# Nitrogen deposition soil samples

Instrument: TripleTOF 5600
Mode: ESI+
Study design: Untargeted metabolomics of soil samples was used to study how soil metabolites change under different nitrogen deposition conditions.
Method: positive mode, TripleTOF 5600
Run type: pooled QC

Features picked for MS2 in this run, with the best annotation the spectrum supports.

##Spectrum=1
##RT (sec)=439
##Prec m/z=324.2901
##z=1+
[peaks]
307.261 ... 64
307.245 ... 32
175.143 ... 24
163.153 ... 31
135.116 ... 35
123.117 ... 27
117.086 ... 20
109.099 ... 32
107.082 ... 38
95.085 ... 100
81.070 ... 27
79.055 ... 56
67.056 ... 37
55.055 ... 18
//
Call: Composition C20H38NO2+; not identified further. Estimated probability 0.97.
Annotated peaks: 55.055 = C4H7+; 67.056 = C5H7+; 79.055 = C6H7+; 81.070 = C6H9+; 95.085 = C7H11+; 123.117 = C9H15+; 135.116 = C10H15+; 307.261 = C20H35O2+ loss of NH3

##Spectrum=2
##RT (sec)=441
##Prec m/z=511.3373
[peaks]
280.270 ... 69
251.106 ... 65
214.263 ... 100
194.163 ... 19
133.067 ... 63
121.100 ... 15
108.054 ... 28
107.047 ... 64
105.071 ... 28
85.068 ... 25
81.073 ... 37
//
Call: No confident match or formula.

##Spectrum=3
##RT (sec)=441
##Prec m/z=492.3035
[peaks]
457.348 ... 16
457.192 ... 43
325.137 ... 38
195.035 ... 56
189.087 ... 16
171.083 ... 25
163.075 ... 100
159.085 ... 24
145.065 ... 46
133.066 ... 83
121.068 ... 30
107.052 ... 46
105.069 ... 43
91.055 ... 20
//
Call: No annotation.

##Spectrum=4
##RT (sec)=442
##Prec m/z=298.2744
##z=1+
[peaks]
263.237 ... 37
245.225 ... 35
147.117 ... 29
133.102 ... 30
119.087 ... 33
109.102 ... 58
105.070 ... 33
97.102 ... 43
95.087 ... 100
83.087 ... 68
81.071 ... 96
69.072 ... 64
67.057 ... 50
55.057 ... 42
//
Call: Composition C18H36NO2+; not identified further. Estimated probability 1.00.
Annotated peaks: 81.071 = C6H9+; 83.087 = C6H11+; 95.087 = C7H11+; 97.102 = C7H13+; 105.070 = C8H9+; 109.102 = C8H13+; 119.087 = C9H11+; 133.102 = C10H13+; 147.117 = C11H15+; 245.225 = C18H29+ loss of 2 H2O + NH3; 263.237 = C18H31O+ loss of H2O + NH3

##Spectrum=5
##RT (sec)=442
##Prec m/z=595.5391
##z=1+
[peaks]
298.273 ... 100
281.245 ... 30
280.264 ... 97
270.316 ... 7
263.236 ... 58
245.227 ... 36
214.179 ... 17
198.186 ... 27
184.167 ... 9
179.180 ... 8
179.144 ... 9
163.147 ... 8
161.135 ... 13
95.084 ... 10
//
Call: Composition C36H71N2O4+; not identified further. Estimated probability 0.99.
Annotated peaks: 161.135 = C12H17+; 179.144 = C12H19O+; 179.180 = C13H23+; 198.186 = C12H24NO+; 214.179 = C12H24NO2+; 245.227 = C18H29+; 270.316 = C18H40N+; 280.264 = C18H34NO+; 298.273 = C18H36NO2+
